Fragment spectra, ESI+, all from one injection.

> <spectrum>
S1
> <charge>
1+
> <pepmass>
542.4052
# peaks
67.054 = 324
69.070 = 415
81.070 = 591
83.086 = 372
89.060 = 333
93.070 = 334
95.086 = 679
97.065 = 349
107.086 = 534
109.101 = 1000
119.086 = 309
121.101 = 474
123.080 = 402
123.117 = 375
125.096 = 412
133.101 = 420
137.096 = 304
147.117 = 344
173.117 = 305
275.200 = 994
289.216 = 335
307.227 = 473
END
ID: Main product ions: 275.200 C18H27O2+, 109.101 C8H13+. C30H56NO7+; most likely C30H52O7 as [M+NH4]+. No structure assigned. (p = 0.97). Retention time: 660 s.

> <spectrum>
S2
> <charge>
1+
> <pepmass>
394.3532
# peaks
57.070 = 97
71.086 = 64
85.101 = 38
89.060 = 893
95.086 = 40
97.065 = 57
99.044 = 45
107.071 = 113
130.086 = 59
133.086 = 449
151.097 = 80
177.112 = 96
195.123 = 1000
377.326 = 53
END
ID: Peaks explained: 195.123 C8H19O5+, 151.097 C6H15O4+, 107.071 C4H11O3+, 97.065 C6H9O+, 71.086 C5H11+, 57.070 C4H9+. C21H48NO5+; most likely C21H44O5 as [M+NH4]+. No structure assigned. (p = 0.96). Retention time: 643 s.
Structure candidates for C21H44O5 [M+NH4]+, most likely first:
  0.13 2-[2-[2-(2-tridecoxyethoxy)ethoxy]ethoxy]ethanol, CCCCCCCCCCCCCOCCOCCOCCOCCO
  0.06 2-[2-[2-(2-tridecan-7-yloxyethoxy)ethoxy]ethoxy]ethanol, CCCCCCC(CCCCCC)OCCOCCOCCOCCO
  0.04 CCCCCCCCCCCC(C)OCCOCCOCCOCCO (in silico)
  0.77 not listed

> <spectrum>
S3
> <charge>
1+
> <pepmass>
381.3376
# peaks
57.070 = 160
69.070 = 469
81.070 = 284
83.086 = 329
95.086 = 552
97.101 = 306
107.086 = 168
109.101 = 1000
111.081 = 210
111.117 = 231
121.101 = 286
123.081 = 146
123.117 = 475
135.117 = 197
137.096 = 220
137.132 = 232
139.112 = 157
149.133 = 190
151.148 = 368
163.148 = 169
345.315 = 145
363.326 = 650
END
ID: Fragments: 363.326 C24H43O2+, 109.101 C8H13+, 95.086 C7H11+. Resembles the [M+H]+ spectrum of FA 22:1 (m/z 339.3258); the precursor differs by +C2H2O. Formula C24H44O3, [M+H]+. The scaffold is a hypothesis. Retention time: 643 s.

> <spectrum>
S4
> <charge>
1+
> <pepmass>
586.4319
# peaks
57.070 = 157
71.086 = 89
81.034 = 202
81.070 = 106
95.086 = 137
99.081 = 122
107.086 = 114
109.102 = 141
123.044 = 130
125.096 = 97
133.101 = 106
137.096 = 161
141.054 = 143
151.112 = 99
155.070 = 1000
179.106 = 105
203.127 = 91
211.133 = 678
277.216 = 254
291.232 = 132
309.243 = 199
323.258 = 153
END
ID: Fragments: 211.133 C12H19O3+, 155.070 C8H11O3+. C32H60NO8+; most likely C32H56O8 as [M+NH4]+. No structure assigned. (p = 0.99). Retention time: 658 s.

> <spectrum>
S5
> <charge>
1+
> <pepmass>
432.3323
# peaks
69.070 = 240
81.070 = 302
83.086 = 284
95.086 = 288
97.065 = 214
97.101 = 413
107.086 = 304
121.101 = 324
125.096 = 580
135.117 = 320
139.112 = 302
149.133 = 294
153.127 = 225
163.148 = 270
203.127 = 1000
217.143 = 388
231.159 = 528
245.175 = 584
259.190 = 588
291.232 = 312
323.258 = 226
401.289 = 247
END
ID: C23H46NO6+; most likely C23H42O6 as [M+NH4]+. No structure assigned. (p = 0.95). Retention time: 642 s.

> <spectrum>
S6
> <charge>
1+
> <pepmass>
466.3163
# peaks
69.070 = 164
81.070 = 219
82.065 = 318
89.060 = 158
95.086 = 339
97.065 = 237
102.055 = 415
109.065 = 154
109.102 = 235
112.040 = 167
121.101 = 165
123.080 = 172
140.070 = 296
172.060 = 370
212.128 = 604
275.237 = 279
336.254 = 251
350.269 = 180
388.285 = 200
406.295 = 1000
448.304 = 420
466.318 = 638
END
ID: Fragment formulas: 448.304 C26H42NO5+, 406.295 C24H40NO4+, 212.128 C11H18NO3+, 102.055 C4H8NO2+. The ion is C26H44NO6+. (p = 0.99). Retention time: 641 s.

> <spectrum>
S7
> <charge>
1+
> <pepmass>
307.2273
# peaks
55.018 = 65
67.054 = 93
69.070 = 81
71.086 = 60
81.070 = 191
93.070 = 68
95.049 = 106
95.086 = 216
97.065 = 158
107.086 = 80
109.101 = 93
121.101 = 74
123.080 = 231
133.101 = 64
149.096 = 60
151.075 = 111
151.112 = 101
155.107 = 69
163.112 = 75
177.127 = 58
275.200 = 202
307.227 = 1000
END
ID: Assigned ions: 275.200 C18H27O2+, 151.112 C10H15O+, 97.065 C6H9O+, 95.086 C7H11+, 95.049 C6H7O+, 81.070 C6H9+. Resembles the [M+H-H2O]+ spectrum of FA 18:3;O2 (m/z 293.2111); the precursor differs by +CH2. Ion formula C19H31O3+. Most simply one more CH2 (methylated form or homolog), position undetermined. The scaffold is a hypothesis. Retention time: 650 s.

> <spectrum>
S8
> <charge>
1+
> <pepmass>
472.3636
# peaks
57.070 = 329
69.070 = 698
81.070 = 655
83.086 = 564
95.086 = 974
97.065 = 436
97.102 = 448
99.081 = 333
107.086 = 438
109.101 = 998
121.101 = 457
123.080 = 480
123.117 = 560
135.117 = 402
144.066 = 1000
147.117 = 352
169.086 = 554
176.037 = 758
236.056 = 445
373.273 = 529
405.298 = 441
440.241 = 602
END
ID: Main product ions: 109.101 C8H13+, 95.086 C7H11+, 69.070 C5H9+. The ion is C26H50NO6+. (p = 0.99). Retention time: 643 s.

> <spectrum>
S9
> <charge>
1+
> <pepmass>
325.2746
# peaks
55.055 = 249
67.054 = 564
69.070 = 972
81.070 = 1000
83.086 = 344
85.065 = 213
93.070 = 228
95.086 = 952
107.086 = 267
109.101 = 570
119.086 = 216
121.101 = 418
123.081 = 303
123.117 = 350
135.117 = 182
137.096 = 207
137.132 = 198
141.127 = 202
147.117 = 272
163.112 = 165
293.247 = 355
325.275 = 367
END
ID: Fragments: 81.070 C6H9+, 69.070 C5H9+. The ion is C20H37O3+. (p = 0.99). Retention time: 654 s.

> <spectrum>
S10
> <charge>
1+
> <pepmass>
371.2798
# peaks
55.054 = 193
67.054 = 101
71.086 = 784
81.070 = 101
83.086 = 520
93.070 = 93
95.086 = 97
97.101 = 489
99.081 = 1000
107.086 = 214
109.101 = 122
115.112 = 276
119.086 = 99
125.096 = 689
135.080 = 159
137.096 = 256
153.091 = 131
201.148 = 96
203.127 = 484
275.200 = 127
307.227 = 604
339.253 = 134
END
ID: Peaks explained: 125.096 C8H13O+, 99.081 C6H11O+, 71.086 C5H11+. C21H39O5+; most likely C21H38O5 as [M+H]+. No structure assigned. Class: Fatty Acyls. (p = 0.97). Retention time: 649 s.

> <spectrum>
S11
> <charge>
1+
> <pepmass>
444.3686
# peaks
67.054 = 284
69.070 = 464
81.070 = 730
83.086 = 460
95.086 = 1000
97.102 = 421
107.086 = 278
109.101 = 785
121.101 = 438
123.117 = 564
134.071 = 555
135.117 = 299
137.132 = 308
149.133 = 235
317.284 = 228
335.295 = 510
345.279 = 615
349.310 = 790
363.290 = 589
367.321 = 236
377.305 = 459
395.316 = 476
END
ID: Fragments: 363.290 C23H39O3+, 349.310 C23H41O2+, 345.279 C23H37O2+, 109.101 C8H13+, 95.086 C7H11+, 81.070 C6H9+. The ion is C25H50NO5+. Class: Fatty Acyls. (p = 1.00). Retention time: 657 s.

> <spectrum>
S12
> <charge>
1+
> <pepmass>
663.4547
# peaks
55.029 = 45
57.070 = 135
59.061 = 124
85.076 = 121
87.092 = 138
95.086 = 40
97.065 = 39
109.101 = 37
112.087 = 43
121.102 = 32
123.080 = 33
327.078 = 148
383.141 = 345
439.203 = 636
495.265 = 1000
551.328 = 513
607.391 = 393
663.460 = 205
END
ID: Main product ions: 551.328 C34H48O4P+, 495.265 C30H40O4P+, 439.203 C26H32O4P+. The ion is C42H64O4P+. (p = 0.95). Retention time: 669 s.

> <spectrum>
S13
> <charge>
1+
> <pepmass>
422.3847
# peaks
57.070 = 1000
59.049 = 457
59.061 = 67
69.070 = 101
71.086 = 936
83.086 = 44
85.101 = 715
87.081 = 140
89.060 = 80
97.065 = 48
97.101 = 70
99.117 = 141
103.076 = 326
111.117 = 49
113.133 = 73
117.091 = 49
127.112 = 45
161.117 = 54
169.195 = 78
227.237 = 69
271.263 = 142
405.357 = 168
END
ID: Fragment formulas: 85.101 C6H13+, 71.086 C5H11+, 57.070 C4H9+. C23H52NO5+; most likely C23H48O5 as [M+NH4]+. No structure assigned. (p = 0.92). Retention time: 667 s.

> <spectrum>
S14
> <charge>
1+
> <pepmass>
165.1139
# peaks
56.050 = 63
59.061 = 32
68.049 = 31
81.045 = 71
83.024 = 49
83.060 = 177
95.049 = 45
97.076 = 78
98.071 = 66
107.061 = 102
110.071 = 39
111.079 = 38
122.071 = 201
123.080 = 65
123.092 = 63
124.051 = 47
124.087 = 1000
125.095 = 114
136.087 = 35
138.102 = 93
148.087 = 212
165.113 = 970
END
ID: The ion is C8H13N4+. (p = 1.00). Retention time: 659 s.

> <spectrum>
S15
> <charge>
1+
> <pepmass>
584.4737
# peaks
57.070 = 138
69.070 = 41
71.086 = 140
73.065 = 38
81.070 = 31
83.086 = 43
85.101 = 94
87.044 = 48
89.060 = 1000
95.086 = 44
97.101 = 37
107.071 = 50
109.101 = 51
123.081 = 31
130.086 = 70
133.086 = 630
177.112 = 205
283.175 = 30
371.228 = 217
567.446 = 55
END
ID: Assigned ions: 371.228 C16H35O9+, 133.086 C6H13O3+, 89.060 C4H9O2+. The ion is C30H66NO9+. Class: Organooxygen compounds. (p = 0.98). Retention time: 652 s.

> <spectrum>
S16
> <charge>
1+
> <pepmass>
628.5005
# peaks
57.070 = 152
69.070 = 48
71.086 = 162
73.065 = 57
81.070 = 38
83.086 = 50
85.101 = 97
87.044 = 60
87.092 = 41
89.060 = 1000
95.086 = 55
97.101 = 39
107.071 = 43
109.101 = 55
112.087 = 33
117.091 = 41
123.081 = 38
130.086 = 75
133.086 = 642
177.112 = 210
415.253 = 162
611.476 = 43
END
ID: Assigned ions: 177.112 C8H17O4+, 133.086 C6H13O3+, 89.060 C4H9O2+, 71.086 C5H11+. The ion is C32H70NO10+. Class: Organooxygen compounds. (p = 0.99). Retention time: 651 s.

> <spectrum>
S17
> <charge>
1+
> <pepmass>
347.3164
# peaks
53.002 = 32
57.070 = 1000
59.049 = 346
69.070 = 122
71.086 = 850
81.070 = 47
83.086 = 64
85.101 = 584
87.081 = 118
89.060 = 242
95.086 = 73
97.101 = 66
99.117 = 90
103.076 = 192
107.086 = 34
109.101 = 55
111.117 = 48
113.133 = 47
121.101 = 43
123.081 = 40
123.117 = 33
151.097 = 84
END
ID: Assigned ions: 85.101 C6H13+, 71.086 C5H11+, 57.070 C4H9+. C20H43O4+; most likely C20H42O4 as [M+H]+. No structure assigned. (p = 0.98). Retention time: 654 s.

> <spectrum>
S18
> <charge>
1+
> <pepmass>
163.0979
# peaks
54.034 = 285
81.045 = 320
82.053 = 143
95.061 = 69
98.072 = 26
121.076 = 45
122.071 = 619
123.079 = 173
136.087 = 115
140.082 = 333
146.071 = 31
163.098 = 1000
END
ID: Fragment formulas: 122.071 C6H8N3+, 81.045 C4H5N2+. The ion is C8H11N4+. (p = 1.00). Retention time: 666 s.

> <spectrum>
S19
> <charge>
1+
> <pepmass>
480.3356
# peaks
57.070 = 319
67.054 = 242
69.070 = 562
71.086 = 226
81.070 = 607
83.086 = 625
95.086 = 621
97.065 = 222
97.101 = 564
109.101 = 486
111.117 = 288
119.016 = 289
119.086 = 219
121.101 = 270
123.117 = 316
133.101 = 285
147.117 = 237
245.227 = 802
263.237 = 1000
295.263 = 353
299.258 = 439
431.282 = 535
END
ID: Assigned ions: 263.237 C18H31O+, 245.227 C18H29+, 95.086 C7H11+, 83.086 C6H11+. C24H50NO6S+; most likely C24H46O6S as [M+NH4]+. No structure assigned. Class: Fatty Acyls. (p = 0.90). Retention time: 646 s.

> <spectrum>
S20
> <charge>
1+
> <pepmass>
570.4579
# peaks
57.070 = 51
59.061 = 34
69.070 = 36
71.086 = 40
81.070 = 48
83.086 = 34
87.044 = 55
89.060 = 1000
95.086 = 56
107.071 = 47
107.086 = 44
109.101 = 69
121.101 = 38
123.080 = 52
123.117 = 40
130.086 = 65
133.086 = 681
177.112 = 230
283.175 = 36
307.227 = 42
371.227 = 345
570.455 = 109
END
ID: Fragment formulas: 371.227 C16H35O9+, 177.112 C8H17O4+, 133.086 C6H13O3+, 109.101 C8H13+, 95.086 C7H11+, 89.060 C4H9O2+. C29H64NO9+; most likely C29H60O9 as [M+NH4]+. No structure assigned. Class: Organooxygen compounds. (p = 0.92). Retention time: 639 s.
Structure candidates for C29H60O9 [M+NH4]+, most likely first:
  0.30 CCCCCCCCCCCCCOCCOCCOCCOCCOCCOCCOCCOCCO
  0.07 CC(C)CCCCCCCCCCOCCOCCOCCOCCOCCOCCOCCOCCO
  0.63 not listed

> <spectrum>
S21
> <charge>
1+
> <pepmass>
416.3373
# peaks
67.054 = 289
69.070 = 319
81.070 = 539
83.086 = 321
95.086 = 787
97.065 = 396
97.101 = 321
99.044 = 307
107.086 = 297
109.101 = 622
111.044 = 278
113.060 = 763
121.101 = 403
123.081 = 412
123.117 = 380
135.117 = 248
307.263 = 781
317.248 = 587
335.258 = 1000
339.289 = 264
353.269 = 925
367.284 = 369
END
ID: Assigned ions: 353.269 C21H37O4+, 335.258 C21H35O3+, 307.263 C20H35O2+, 95.086 C7H11+. C23H46NO5+; most likely C23H42O5 as [M+NH4]+. No structure assigned. (p = 0.94). Retention time: 652 s.

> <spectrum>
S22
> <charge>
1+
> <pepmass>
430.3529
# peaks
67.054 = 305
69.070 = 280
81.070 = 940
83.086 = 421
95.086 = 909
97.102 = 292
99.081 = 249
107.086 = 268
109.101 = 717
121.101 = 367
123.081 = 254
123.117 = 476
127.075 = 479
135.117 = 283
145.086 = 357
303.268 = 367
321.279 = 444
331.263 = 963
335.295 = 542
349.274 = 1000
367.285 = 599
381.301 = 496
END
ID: Fragment formulas: 349.274 C22H37O3+, 331.263 C22H35O2+, 95.086 C7H11+, 81.070 C6H9+. C24H48NO5+; most likely C24H44O5 as [M+NH4]+. No structure assigned. (p = 0.99). Retention time: 656 s.

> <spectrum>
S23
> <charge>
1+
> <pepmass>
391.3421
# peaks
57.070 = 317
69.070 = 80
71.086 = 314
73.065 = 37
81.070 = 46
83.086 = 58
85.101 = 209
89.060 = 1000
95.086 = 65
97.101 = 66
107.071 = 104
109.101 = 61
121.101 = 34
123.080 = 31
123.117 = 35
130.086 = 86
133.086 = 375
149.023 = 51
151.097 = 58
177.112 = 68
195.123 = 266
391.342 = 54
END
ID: The ion is C22H47O5+. Class: Organooxygen compounds. (p = 1.00). Retention time: 655 s.

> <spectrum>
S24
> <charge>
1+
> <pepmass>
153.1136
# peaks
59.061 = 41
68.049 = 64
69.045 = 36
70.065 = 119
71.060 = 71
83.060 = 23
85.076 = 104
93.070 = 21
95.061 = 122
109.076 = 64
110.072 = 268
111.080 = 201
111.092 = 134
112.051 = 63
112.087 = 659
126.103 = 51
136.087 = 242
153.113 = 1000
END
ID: Main product ions: 136.087 C7H10N3+, 112.087 C5H10N3+, 111.092 C6H11N2+, 110.072 C5H8N3+, 95.061 C5H7N2+, 70.065 C4H8N+. The ion is C7H13N4+. (p = 1.00). Retention time: 658 s.

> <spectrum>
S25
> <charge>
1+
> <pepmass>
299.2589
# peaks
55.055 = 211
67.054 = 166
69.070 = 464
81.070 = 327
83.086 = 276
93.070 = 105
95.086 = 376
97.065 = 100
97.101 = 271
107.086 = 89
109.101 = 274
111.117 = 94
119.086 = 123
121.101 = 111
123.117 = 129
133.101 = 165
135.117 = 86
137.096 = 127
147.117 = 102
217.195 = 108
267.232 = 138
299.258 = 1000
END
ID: Fragment formulas: 109.101 C8H13+, 97.101 C7H13+, 95.086 C7H11+, 83.086 C6H11+, 81.070 C6H9+, 69.070 C5H9+. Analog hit: FA 18:2 | [M+H]+ | delta +18.0106 | +H2O. That gives C18H35O3+. Suggests water added: a hydrated form, or a less dehydrated ion of the same compound. The scaffold is a hypothesis. Retention time: 664 s.

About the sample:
Listed for the study as a whole: environmental samples, Synechococcus
Acquired on: Q Exactive
Study design: An interlaboratory ring trial of non-targeted LC-MS/MS for dissolved organic matter. Seawater DOM extract was mixed with different proportions of Synechococcus algal extract and compared with an algae-only sample and a process blank with standards.
Method: positive mode, Q Exactive, MS2 DDA
Material: marine DOM extract with 45 ug/mL algae extract added
Project: DOM LCMS Interlab Ring Trial - Lab 2
MassIVE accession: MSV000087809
